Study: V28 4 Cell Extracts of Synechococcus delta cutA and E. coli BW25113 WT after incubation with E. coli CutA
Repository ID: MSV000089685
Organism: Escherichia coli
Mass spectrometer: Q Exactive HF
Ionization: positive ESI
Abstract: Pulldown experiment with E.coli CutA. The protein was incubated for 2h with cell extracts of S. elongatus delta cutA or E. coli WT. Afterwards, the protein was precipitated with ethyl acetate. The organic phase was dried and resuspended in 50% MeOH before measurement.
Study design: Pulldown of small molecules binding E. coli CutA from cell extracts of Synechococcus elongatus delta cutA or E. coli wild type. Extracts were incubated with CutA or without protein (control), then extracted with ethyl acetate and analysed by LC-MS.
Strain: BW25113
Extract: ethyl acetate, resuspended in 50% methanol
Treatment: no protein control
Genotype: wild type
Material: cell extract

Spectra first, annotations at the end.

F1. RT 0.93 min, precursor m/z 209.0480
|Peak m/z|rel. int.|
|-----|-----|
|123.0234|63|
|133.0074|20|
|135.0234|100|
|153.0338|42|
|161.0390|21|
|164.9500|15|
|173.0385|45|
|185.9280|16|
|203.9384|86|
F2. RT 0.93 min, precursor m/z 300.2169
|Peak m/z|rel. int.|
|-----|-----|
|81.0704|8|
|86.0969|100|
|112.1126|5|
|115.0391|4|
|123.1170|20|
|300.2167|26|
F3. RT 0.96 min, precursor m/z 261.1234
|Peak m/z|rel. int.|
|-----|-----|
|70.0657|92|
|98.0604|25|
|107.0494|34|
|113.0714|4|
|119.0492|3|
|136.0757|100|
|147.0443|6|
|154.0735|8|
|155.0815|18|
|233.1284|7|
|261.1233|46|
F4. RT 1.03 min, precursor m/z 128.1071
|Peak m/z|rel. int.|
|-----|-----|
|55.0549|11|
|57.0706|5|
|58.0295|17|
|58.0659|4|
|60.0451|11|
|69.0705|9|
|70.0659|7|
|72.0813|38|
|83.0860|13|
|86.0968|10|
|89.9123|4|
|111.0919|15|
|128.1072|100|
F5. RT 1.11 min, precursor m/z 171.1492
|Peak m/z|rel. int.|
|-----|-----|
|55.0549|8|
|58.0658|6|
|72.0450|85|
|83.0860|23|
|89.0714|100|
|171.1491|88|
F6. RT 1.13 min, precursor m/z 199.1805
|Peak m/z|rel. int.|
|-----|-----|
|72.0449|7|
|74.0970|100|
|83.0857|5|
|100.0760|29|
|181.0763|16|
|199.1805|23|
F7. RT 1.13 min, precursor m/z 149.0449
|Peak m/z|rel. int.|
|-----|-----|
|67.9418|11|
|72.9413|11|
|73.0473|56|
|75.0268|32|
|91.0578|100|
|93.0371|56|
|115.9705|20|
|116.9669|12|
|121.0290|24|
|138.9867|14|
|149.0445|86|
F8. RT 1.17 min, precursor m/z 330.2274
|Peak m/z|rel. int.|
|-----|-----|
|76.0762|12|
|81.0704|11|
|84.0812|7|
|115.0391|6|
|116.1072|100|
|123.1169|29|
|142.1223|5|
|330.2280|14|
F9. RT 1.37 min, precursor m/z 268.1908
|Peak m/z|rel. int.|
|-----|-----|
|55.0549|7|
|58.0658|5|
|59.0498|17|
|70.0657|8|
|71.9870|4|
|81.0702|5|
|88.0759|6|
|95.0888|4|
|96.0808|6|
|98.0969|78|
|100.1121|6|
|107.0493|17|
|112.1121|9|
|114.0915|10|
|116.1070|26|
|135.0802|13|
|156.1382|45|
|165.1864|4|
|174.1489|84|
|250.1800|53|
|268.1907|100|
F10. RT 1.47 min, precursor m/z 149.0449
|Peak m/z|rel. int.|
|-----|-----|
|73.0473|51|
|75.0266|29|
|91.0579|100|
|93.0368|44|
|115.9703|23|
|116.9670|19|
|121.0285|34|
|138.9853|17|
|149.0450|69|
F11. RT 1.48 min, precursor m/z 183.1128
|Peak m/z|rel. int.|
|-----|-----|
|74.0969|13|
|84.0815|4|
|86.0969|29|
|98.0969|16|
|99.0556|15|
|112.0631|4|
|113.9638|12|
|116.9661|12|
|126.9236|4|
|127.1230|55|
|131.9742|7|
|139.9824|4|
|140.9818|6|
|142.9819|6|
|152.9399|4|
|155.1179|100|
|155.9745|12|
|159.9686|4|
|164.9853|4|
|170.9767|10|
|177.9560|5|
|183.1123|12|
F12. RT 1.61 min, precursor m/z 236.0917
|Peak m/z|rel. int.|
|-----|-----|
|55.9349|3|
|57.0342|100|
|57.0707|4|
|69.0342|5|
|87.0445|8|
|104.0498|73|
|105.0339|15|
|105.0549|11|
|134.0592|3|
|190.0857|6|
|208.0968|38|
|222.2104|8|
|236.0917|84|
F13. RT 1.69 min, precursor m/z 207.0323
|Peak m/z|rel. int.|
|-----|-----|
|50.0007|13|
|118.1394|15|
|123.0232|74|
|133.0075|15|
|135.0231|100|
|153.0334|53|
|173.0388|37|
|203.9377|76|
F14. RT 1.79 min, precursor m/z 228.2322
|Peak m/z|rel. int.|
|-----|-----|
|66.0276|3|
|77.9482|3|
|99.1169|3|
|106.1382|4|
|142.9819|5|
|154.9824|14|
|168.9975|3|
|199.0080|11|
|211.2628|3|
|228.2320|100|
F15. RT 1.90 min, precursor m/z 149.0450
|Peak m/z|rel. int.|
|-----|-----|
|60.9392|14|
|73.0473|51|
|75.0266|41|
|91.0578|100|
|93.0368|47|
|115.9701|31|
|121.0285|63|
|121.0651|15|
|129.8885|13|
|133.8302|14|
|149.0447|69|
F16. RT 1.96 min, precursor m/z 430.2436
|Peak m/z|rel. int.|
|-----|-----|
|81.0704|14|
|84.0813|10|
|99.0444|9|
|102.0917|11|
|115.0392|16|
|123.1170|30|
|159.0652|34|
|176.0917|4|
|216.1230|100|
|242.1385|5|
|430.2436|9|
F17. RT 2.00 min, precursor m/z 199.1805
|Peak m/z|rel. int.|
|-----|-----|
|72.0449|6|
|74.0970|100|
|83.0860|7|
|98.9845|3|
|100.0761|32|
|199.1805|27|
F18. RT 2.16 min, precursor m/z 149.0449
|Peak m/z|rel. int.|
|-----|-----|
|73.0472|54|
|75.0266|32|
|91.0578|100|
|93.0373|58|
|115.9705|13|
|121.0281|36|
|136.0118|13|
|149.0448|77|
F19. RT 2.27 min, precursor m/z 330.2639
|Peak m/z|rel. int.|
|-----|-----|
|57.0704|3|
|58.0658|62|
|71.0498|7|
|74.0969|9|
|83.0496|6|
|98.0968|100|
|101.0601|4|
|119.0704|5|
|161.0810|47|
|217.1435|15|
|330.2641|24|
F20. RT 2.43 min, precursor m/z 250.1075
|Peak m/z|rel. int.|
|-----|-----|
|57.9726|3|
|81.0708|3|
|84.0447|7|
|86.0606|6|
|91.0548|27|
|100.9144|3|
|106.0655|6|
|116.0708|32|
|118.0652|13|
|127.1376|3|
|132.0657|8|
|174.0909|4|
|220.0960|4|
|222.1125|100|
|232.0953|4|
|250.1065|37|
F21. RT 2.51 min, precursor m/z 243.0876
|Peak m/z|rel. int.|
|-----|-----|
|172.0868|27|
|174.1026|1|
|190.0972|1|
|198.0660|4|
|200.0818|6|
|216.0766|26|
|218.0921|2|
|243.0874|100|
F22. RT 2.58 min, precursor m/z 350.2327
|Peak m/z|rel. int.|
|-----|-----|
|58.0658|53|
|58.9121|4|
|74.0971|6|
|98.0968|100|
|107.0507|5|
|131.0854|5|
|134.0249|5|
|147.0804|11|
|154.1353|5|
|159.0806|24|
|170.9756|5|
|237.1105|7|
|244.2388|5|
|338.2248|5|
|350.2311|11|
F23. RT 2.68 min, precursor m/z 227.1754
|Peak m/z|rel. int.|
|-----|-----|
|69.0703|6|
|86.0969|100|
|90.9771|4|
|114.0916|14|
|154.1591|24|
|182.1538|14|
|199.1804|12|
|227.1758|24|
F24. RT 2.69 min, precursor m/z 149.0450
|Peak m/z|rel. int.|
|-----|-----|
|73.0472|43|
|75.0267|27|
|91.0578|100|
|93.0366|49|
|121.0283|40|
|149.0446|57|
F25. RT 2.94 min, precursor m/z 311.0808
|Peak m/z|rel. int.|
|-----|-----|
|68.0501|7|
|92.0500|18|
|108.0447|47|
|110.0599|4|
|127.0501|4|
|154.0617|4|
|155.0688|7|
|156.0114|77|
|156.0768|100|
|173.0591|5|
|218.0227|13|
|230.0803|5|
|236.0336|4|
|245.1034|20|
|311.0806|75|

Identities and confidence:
F1 (209.0480): Not annotated.
F2 (300.2169): Ion C16H30NO4+, likely [M+H]+ of C16H29NO4; structure open.
Peak assignments: m/z 300.2167 precursor; m/z 123.1170 C9H15+ loss of C7H15NO4; m/z 115.0391 C5H7O3+ loss of C11H23NO; m/z 112.1126 C7H14N+ loss of C9H16O4; m/z 86.0969 C5H12N+; m/z 81.0704 C6H9+
Possible structures for C16H29NO4 [M+H]+ (probability): CCN1C(C)(C)CC(OC(=O)CCC(=O)OC)CC1(C)C: 0.31; CCN1C(C)(C)CC(OC(=O)CCCC(=O)O)CC1(C)C (in silico): 0.10; not listed: 0.59
F3 (261.1234): Neutral formula C14H16N2O3 ([M+H]+); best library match cyclo(tyrosyl-prolyl), SMILES O=C1C(Cc2ccc(O)cc2)N=C(O)C2CCCN12. Class: Organic acids and derivatives / Carboxylic acids and derivatives.
Peak assignments: m/z 261.1233 precursor; m/z 233.1284 C13H17N2O2+ loss of CO; m/z 155.0815 C7H11N2O2+ loss of C7H6O; m/z 147.0443 C9H7O2+ loss of C5H10N2O; m/z 136.0757 C8H10NO+ tyrosine immonium; m/z 119.0492 C8H7O+ loss of C6H10N2O2; m/z 113.0714 C5H9N2O+ loss of C9H8O2; m/z 107.0494 C7H7O+ hydroxybenzyl; m/z 98.0604 C5H8NO+ loss of C9H9NO2; m/z 70.0657 C4H8N+ pyrrolinium (proline/pyrrolidine immonium)
F4 (128.1071): The ion is C7H14NO+. (p = 0.97).
Peak assignments: m/z 128.1072 precursor; m/z 86.0968 C5H12N+ loss of C2H2O; m/z 83.0860 C6H11+ loss of CH3NO; m/z 72.0813 C4H10N+ loss of C3H4O; m/z 70.0659 C4H8N+ loss of C3H6O; m/z 69.0705 C5H9+ loss of C2H5NO; m/z 60.0451 C2H6NO+ loss of C5H8; m/z 58.0659 C3H8N+ loss of C4H6O; m/z 58.0295 C2H4NO+ loss of C5H10; m/z 57.0706 C4H9+ loss of C3H5NO; m/z 55.0549 C4H7+ loss of C3H7NO
F5 (171.1492): Ion C9H19N2O+, likely [M+H]+ of C9H18N2O; structure open.
Peak assignments: m/z 171.1491 precursor; m/z 89.0714 C3H9N2O+ loss of C6H10; m/z 83.0860 C6H11+ loss of C3H8N2O; m/z 72.0450 C3H6NO+ loss of C6H13N; m/z 58.0658 C3H8N+ loss of C6H11NO; m/z 55.0549 C4H7+ loss of C5H12N2O
Possible structures for C9H18N2O [M+H]+ (probability): 3-Cyclohexyl-1,1-dimethylurea, CN(C)C(=O)NC1CCCCC1: 0.28; not listed: 0.72
F6 (199.1805): Ion C11H23N2O+, likely [M+H]+ of C11H22N2O; structure open. Class: Organic carbonic acids and derivatives. (p = 0.94).
Peak assignments: m/z 199.1805 precursor; m/z 100.0760 C5H10NO+ loss of C6H13N; m/z 83.0857 C6H11+ loss of C5H12N2O; m/z 74.0970 C4H12N+ loss of C7H11NO; m/z 72.0449 C3H6NO+ loss of C8H17N
Possible structures for C11H22N2O [M+H]+ (probability): 3-cyclohexyl-1,1-diethylurea, CCN(CC)C(=O)NC1CCCCC1: 0.20; not listed: 0.80
F7 (149.0449): Unknown.
F8 (330.2274): Ion C17H32NO5+, likely [M+H]+ of C17H31NO5; structure open. Class: Fatty Acyls.
Peak assignments: m/z 330.2280 precursor; m/z 142.1223 C8H16NO+ loss of C9H16O4; m/z 123.1169 C9H15+; m/z 116.1072 C6H14NO+; m/z 115.0391 C5H7O3+; m/z 84.0812 C5H10N+; m/z 81.0704 C6H9+; m/z 76.0762 C3H10NO+
Possible structures for C17H31NO5 [M+H]+ (probability): COCCN1C(C)(C)CC(OC(=O)CCCC(=O)O)CC1(C)C (in silico): 0.09; COCCN1C(C)(C)CC(OC(=O)CCC(=O)OC)CC1(C)C (in silico): 0.06; not listed: 0.85
F9 (268.1908): Ion C15H26NO3+, likely [M+H]+ of C15H25NO3; structure open. Class: Phenol ethers.
Peak assignments: m/z 268.1907 precursor; m/z 250.1800 C15H24NO2+ loss of H2O; m/z 174.1489 C9H20NO2+ loss of C6H6O; m/z 156.1382 C9H18NO+ loss of C6H8O2; m/z 135.0802 C9H11O+ loss of C6H15NO2; m/z 116.1070 C6H14NO+ loss of C9H12O2; m/z 114.0915 C6H12NO+ loss of C9H14O2; m/z 112.1121 C7H14N+ loss of C8H12O3; m/z 107.0493 C7H7O+ loss of C8H19NO2; m/z 100.1121 C6H14N+ loss of C9H12O3; m/z 98.0969 C6H12N+ loss of C9H14O3; m/z 96.0808 C6H10N+ loss of C9H16O3; m/z 88.0759 C4H10NO+ loss of C11H16O2; m/z 81.0702 C6H9+ loss of C9H17NO3; m/z 70.0657 C4H8N+ loss of C11H18O3; m/z 59.0498 C3H7O+; m/z 58.0658 C3H8N+; m/z 55.0549 C4H7+
Possible structures for C15H25NO3 [M+H]+ (probability): CC(O)CN(CC(C)O)CC(C)Oc1ccccc1 (in silico): 0.14; CC(O)CN(CC(C)O)C(C)COc1ccccc1 (in silico): 0.05; not listed: 0.81
F10 (149.0449): No annotation.
F11 (183.1128): The ion is C9H15N2O2+. Class: Carboxylic acids and derivatives. (p = 0.97).
Peak assignments: m/z 183.1123 precursor; m/z 155.1179 C8H15N2O+ loss of CO; m/z 127.1230 C7H15N2+ loss of C2O2; m/z 99.0556 C4H7N2O+ loss of C5H8O; m/z 98.0969 C6H12N+ loss of C3H3NO2; m/z 86.0969 C5H12N+ loss of C4H3NO2; m/z 74.0969 C4H12N+ loss of C5H3NO2
Possible structures for C9H14N2O2 [M+H]+ (probability): Cyclo(dehydroala-Leu), C=C1NC(=O)C(CC(C)C)NC1=O: 0.22; Cyclo-(dehydroAla-Ile), C=C1NC(=O)C(C(C)CC)NC1=O: 0.04; not listed: 0.74
F12 (236.0917): The ion is C12H14NO4+. (p = 0.98).
Peak assignments: m/z 236.0917 precursor; m/z 208.0968 C11H14NO3+ loss of CO; m/z 190.0857 C11H12NO2+ loss of CH2O2; m/z 105.0339 C7H5O+ loss of C5H9NO3; m/z 104.0498 C7H6N+ loss of C5H8O4; m/z 87.0445 C4H7O2+ loss of C8H7NO2; m/z 69.0342 C4H5O+ loss of C8H9NO3; m/z 57.0342 C3H5O+ loss of C9H9NO3
Possible structures for C12H13NO4 [M+H]+ (probability): 3,3-bis(hydroxymethyl)-5-phenyl-2H-1,4-oxazin-6-one, O=C1OCC(CO)(CO)N=C1c1ccccc1: 0.19; O=COCC1(CO)COC(c2ccccc2)=N1 (in silico): 0.03; not listed: 0.78
F13 (207.0323): Unassigned.
F14 (228.2322): Unknown.
F15 (149.0450): Unknown.
F16 (430.2436): The ion is C21H36NO8+. Class: Carboxylic acids and derivatives. (p = 0.99).
Peak assignments: m/z 430.2436 precursor; m/z 242.1385 C12H20NO4+ loss of C9H16O4; m/z 216.1230 C10H18NO4+; m/z 159.0652 C7H11O4+; m/z 123.1170 C9H15+; m/z 115.0392 C5H7O3+; m/z 102.0917 C5H12NO+; m/z 99.0444 C5H7O2+; m/z 84.0813 C5H10N+; m/z 81.0704 C6H9+
F17 (199.1805): Ion C11H23N2O+, likely [M+H]+ of C11H22N2O; structure open. Class: Organic carbonic acids and derivatives. (p = 0.96).
Peak assignments: m/z 199.1805 precursor; m/z 100.0761 C5H10NO+ loss of C6H13N; m/z 83.0860 C6H11+ loss of C5H12N2O; m/z 74.0970 C4H12N+ loss of C7H11NO; m/z 72.0449 C3H6NO+ loss of C8H17N
Possible structures for C11H22N2O [M+H]+ (probability): 3-cyclohexyl-1,1-diethylurea, CCN(CC)C(=O)NC1CCCCC1: 0.20; not listed: 0.80
F18 (149.0449): No confident match or formula.
F19 (330.2639): The ion is C18H36NO4+. (p = 0.99).
Peak assignments: m/z 330.2641 precursor; m/z 217.1435 C11H21O4+ loss of C7H15N; m/z 161.0810 C7H13O4+ loss of C11H23N; m/z 119.0704 C5H11O3+; m/z 101.0601 C5H9O2+; m/z 98.0968 C6H12N+; m/z 83.0496 C5H7O+; m/z 74.0969 C4H12N+; m/z 71.0498 C4H7O+; m/z 58.0658 C3H8N+
F20 (250.1075): The ion is C13H16NO4+. (p = 0.99).
Peak assignments: m/z 250.1065 precursor; m/z 222.1125 C12H16NO3+ loss of CO; m/z 132.0657 C5H10NO3+ loss of C8H6O; m/z 118.0652 C8H8N+ loss of C5H8O4; m/z 116.0708 C5H10NO2+ loss of C8H6O2; m/z 106.0655 C7H8N+ loss of C6H8O4; m/z 91.0548 C7H7+ loss of C6H9NO4; m/z 86.0606 C4H8NO+ loss of C9H8O3; m/z 84.0447 C4H6NO+ loss of C9H10O3
F21 (243.0876): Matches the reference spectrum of lumichrome. Formula C12H10N4O2, ion [M+H]+, structure c1c(C)c(C)cc2nc3c(=O)[nH]c(=O)[nH]c3nc12. (Organoheterocyclic compounds / Pteridines and derivatives).
Peak assignments: m/z 243.0874 precursor; m/z 216.0766 C11H10N3O2+ loss of HCN; m/z 200.0818 C11H10N3O+ loss of HNCO; m/z 198.0660 C11H8N3O+ loss of CH3NO; m/z 172.0868 C10H10N3+ loss of C2HNO2
F22 (350.2327): The ion is C20H32NO4+. (p = 0.99).
Peak assignments: m/z 350.2311 precursor; m/z 159.0806 C11H11O+ loss of C9H21NO3; m/z 147.0804 C10H11O+; m/z 131.0854 C10H11+; m/z 98.0968 C6H12N+; m/z 74.0971 C4H12N+; m/z 58.0658 C3H8N+
F23 (227.1754): The ion is C12H23N2O2+. Class: Carboxylic acids and derivatives.
Peak assignments: m/z 227.1758 precursor; m/z 199.1804 C11H23N2O+ loss of CO; m/z 182.1538 C11H20NO+ loss of CH3NO; m/z 154.1591 C10H20N+ loss of C2H3NO2; m/z 114.0916 C6H12NO+ loss of C6H11NO; m/z 86.0969 C5H12N+ loss of C7H11NO2; m/z 69.0703 C5H9+ loss of C7H14N2O2
F24 (149.0450): No annotation.
F25 (311.0808): Level 2: Sulfadimethoxine | C12H14N4O4S | [M+H]+ | COc1cc(NS(=O)(=O)c2ccc(N)cc2)nc(OC)n1 Could also be Sulfadoxine (COc1ncnc(NS(=O)(=O)c2ccc(N)cc2)c1OC). Compound class: Benzene and substituted derivatives.
Peak assignments: m/z 311.0806 precursor; m/z 245.1034 C12H13N4O2+ loss of H2O2S; m/z 218.0227 C6H8N3O4S+ loss of C6H7N; m/z 156.0768 C6H10N3O2+ loss of C6H5NO2S; m/z 156.0114 C6H6NO2S+ loss of C6H9N3O2; m/z 154.0617 C6H8N3O2+ loss of C6H7NO2S; m/z 127.0501 C5H7N2O2+ loss of C7H8N2O2S; m/z 110.0599 C6H8NO+; m/z 108.0447 C6H6NO+; m/z 92.0500 C6H6N+; m/z 68.0501 C4H6N+
